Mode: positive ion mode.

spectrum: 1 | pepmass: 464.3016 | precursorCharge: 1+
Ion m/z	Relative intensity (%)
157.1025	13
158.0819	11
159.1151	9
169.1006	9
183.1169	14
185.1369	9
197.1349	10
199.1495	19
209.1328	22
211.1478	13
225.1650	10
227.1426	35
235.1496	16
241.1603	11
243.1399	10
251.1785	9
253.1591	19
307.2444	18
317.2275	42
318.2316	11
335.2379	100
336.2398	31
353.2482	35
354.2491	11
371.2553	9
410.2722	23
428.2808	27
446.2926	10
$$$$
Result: Likely formula C26H41NO6 ([M+H]+, ion C26H42NO6+). Retention time: 4.5 min.
Peaks: 157.1025 C12H13+; 158.0819 C7H12NO3+; 183.1169 C14H15+; 199.1495 C15H19+; 209.1328 C16H17+; 225.1650 C17H21+; 235.1496 C18H19+; 241.1603 C17H21O+; 243.1399 C16H19O2+; 253.1591 C18H21O+; 307.2444 C23H31+ (loss of C3H11NO6); 317.2275 C24H29+ (loss of C2H13NO6); 335.2379 C24H31O+ (loss of C2H11NO5); 353.2482 C24H33O2+ (loss of C2H9NO4); 410.2722 C26H36NO3+ (loss of 3 H2O); 428.2808 C26H38NO4+ (loss of 2 H2O); 446.2926 C26H40NO5+ (loss of H2O)
Ranked candidates for C26H41NO6 [M+H]+: 7-oxo-glycodeoxycholate, CC(CCC(=O)NCC(=O)O)C1CCC2C3C(=O)CC4CC(O)CCC4(C)C3CC(O)C12C, p=0.50; other, p=0.50

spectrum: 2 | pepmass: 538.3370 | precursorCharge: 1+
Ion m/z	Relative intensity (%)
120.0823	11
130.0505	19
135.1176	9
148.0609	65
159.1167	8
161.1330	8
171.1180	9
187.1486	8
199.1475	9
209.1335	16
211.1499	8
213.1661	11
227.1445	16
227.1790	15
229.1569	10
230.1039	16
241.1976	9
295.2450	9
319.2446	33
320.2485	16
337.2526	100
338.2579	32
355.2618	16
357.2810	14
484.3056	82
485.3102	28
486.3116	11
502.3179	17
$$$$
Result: C29H47NO8, seen as [M+H]+. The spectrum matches Glu-CA, CC(CCC(=O)NC(CCC(=O)O)C(=O)O)C1CCC2C3C(O)CC4CC(O)CCC4(C)C3CC(O)C12C (MSI level 2). Regioisomers cannot be ruled out by MS2. Retention time: 4.7 min.
Peaks: 130.0505 C5H8NO3+; 148.0609 C5H10NO4+ (piece *NC(CCC(=O)O)C(=O)O); 159.1167 C12H15+; 161.1330 C12H17+; 171.1180 C13H15+; 187.1486 C14H19+; 209.1335 C16H17+; 211.1499 C16H19+; 227.1445 C16H19O+; 230.1039 C10H16NO5+ (piece *C(C)CCC(=O)NC(CCC(=O)O)C(=O)O); 484.3056 C26H44O8+•; 502.3179 C29H44NO6+ (loss of 2 H2O)

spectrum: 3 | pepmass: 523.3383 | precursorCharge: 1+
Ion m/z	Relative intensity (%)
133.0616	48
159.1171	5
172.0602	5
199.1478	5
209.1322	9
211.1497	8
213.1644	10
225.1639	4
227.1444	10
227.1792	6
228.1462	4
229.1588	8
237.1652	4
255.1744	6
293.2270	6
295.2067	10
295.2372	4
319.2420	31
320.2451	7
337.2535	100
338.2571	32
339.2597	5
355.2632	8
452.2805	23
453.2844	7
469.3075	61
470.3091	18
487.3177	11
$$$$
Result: Neutral formula C28H46N2O7 ([M+H]+); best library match Asn-CA, SMILES CC(CCC(=O)NC(CC(N)=O)C(=O)O)C1CCC2C3C(O)CC4CC(O)CCC4(C)C3CC(O)C12C. Regioisomers cannot be ruled out by MS2. Retention time: 4.5 min.
Peaks: 133.0616 C4H9N2O3+ (piece *NC(CC(N)=O)C(=O)O); 159.1171 C12H15+; 211.1497 C16H19+; 213.1644 C16H21+; 225.1639 C17H21+; 227.1444 C16H19O+; 229.1588 C16H21O+; 237.1652 C18H21+; 452.2805 C28H38NO4+ (loss of H9NO3); 469.3075 C28H41N2O4+ (loss of 3 H2O); 487.3177 C28H43N2O5+ (loss of 2 H2O)

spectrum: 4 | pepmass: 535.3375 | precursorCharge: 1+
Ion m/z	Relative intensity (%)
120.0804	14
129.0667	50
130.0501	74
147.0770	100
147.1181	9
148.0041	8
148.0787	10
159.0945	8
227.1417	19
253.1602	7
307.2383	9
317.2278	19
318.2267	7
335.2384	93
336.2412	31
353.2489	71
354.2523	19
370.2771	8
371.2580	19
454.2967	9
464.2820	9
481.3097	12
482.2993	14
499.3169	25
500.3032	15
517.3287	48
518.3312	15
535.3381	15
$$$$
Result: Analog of Gln-aMCA (CC(CCC(=O)NC(CCC(N)=O)C(=O)O)C1CCC2C3C(O)C(O)C4CC(O)CCC4(C)C3CCC12C); mass difference -2.0157, -H2. Ion C29H47N2O7+, neutral C29H46N2O7. The scaffold is a hypothesis. Retention time: 4.3 min.
Peaks: 129.0667 C5H9N2O2+; 130.0501 C5H8NO3+; 147.0770 C5H11N2O3+; 147.1181 C11H15+; 353.2489 C24H33O2+ (loss of C5H14N2O5); 370.2771 C24H36NO2+ (loss of C5H11NO5); 464.2820 C29H38NO4+ (loss of H9NO3); 481.3097 C29H41N2O4+ (loss of 3 H2O); 482.2993 C25H42N2O7+•; 499.3169 C29H43N2O5+ (loss of 2 H2O); 517.3287 C29H45N2O6+ (loss of H2O); 535.3381 precursor

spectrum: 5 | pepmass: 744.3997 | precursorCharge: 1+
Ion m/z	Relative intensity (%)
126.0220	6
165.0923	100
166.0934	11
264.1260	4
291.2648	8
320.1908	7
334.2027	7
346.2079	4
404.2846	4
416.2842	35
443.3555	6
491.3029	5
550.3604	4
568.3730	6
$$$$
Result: Likely formula C37H61NO12S ([M+H]+, ion C37H62NO12S+). Retention time: 6.0 min.
Peaks: 126.0220 C2H8NO3S+; 165.0923 C10H13O2+; 320.1908 C15H30NO4S+; 334.2027 C19H28NO4+; 346.2079 C17H32NO4S+; 416.2842 C22H42NO4S+; 443.3555 C29H47O3+; 491.3029 C28H43O7+; 568.3730 C27H54NO11+ (loss of C10H8OS)
Ranked candidates for C37H61NO12S [M+H]+: Cc1c(C)c2c(c(C)c1OC1OC(C(=O)O)C(O)C(O)C1O)CCC(C)(CCCC(C)CCCC(C)CCCC(C)C(=O)NCCS(=O)(=O)O)O2 (in silico), p=0.21; other, p=0.79

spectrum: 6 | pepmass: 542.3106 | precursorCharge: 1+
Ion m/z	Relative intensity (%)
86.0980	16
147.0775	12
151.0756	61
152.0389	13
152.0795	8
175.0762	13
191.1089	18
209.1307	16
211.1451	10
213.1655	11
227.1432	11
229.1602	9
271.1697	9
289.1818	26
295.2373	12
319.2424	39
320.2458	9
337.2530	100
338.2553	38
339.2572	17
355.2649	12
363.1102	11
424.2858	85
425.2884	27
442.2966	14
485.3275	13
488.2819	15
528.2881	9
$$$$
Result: Ion formula C29H45NNaO7+; adduct and structure open. Another ion of the same compound would help confirm this. Retention time: 4.5 min.
Peaks: 151.0756 C9H11O2+; 175.0762 C11H11O2+; 213.1655 C16H21+; 227.1432 C16H19O+; 229.1602 C16H21O+; 271.1697 C18H23O2+; 289.1818 C18H25O3+; 355.2649 C24H35O2+ (loss of C5H10NNaO5)

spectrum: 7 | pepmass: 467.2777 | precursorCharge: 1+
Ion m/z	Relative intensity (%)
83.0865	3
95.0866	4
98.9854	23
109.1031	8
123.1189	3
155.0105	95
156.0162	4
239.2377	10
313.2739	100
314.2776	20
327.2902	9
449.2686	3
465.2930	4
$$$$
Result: Ion formula C22H44O8P+; adduct and structure open. Retention time: 6.6 min.
Peaks: 95.0866 C7H11+; 98.9854 H4O4P+; 155.0105 C3H8O5P+; 239.2377 C16H31O+; 313.2739 C19H37O3+ (loss of C3H7O5P); 327.2902 C20H39O3+ (loss of C2H5O5P)

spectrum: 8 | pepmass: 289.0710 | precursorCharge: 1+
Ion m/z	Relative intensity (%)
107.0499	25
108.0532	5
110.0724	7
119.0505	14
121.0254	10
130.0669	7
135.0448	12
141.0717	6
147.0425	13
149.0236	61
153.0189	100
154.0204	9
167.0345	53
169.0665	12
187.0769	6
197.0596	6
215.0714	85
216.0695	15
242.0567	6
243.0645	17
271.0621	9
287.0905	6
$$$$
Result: [M+H]+ of Dihydrokaempferol (C15H12O6); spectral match. O=C1c2c(O)cc(O)cc2OC(c2ccc(O)cc2)C1O Isomers are not excluded. Retention time: 3.6 min.
Peaks: 107.0499 C7H7O+ (loss of C8H6O5); 119.0505 C8H7O+ (loss of C7H6O5); 135.0448 C8H7O2+ (loss of C7H6O4); 149.0236 C8H5O3+ (loss of C7H8O3); 153.0189 C7H5O4+ (loss of C8H8O2); 167.0345 C8H7O4+ (loss of C7H6O2); 169.0665 C12H9O+ (loss of C3H4O5); 215.0714 C13H11O3+ (loss of C2H2O3); 271.0621 C15H11O5+ (loss of H2O)

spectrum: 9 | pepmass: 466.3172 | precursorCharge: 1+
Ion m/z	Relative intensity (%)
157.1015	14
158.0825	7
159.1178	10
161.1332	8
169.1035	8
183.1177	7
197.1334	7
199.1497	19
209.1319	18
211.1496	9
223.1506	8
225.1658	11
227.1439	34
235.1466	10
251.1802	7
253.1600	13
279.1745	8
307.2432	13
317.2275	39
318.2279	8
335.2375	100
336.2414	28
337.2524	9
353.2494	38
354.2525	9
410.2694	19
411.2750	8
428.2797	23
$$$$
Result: Ion formula C26H44NO6+; adduct and structure open. Retention time: 4.5 min.
Peaks: 157.1015 C12H13+; 158.0825 C7H12NO3+; 159.1178 C12H15+; 161.1332 C12H17+; 183.1177 C14H15+; 197.1334 C15H17+; 199.1497 C15H19+; 211.1496 C16H19+; 225.1658 C17H21+; 227.1439 C16H19O+; 251.1802 C19H23+; 253.1600 C18H21O+; 307.2432 C23H31+ (loss of C3H13NO6); 317.2275 C24H29+ (loss of C2H15NO6); 318.2279 C16H32NO5+ (loss of C10H12O); 335.2375 C24H31O+ (loss of C2H13NO5); 353.2494 C24H33O2+ (loss of C2H11NO4)

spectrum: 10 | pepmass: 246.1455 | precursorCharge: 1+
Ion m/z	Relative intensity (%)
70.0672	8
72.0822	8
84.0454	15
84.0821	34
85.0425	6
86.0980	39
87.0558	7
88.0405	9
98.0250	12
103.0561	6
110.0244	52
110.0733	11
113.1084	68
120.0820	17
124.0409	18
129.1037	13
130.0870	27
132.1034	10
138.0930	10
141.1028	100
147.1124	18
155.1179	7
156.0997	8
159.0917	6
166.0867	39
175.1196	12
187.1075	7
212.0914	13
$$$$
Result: Likely formula C10H19N3O4 ([M+H]+, ion C10H20N3O4+). Retention time: 0.6 min.
Peaks: 84.0454 C4H6NO+ (loss of C6H14N2O3); 84.0821 C5H10N+ (loss of C5H10N2O4); 87.0558 C3H7N2O+ (loss of C7H13NO3); 88.0405 C3H6NO2+ (loss of C7H14N2O2); 98.0250 C4H4NO2+ (loss of C6H16N2O2); 110.0244 C5H4NO2+ (loss of C5H16N2O2); 113.1084 C6H13N2+ (loss of C4H7NO4); 124.0409 C6H6NO2+ (loss of C4H14N2O2); 130.0870 C6H12NO2+ (loss of C4H8N2O2); 132.1034 C6H14NO2+ (loss of C4H6N2O2); 138.0930 C8H12NO+ (loss of C2H8N2O3); 141.1028 C7H13N2O+ (loss of C3H7NO3); 155.1179 C8H15N2O+ (loss of C2H5NO3); 166.0867 C9H12NO2+ (loss of CH8N2O2)
Ranked candidates for C10H19N3O4 [M+H]+: Asn-Leu, CC(C)CC(NC(=O)C(N)CC(N)=O)C(=O)O, p=0.44; other, p=0.56

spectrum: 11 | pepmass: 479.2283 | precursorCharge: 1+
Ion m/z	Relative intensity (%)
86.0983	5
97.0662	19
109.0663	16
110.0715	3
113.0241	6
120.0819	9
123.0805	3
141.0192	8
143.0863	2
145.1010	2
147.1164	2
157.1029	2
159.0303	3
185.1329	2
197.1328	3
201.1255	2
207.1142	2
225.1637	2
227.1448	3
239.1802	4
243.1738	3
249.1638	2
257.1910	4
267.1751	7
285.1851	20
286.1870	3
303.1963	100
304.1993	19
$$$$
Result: Likely formula C25H34O9 ([M+H]+, ion C25H35O9+). Class: Steroids and steroid derivatives. Retention time: 3.8 min.
Peaks: 97.0662 C6H9O+; 109.0663 C7H9O+; 113.0241 C5H5O3+; 141.0192 C6H5O4+; 267.1751 C19H23O+; 285.1851 C19H25O2+ (loss of C6H10O7); 303.1963 C19H27O3+ (loss of C6H8O6)
Ranked candidates for C25H34O9 [M+H]+: 4-Hadg, CC12CCC3C(CCC4=C(OC5OC(C(=O)O)C(O)C(O)C5O)C(=O)CCC43C)C1CCC2=O, p=0.07; CC12CCC(=O)C=C1CCC1C2CCC2(C)C(OC3OC(C(=O)O)C(O)C(O)C3O)C(=O)CC12 (in silico), p=0.03; other, p=0.90

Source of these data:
Source: Mus musculus
Mass spectrometer: impact
This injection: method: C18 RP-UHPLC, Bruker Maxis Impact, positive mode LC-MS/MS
Tags: GNPS, Metabolomics, mus musculus
MassIVE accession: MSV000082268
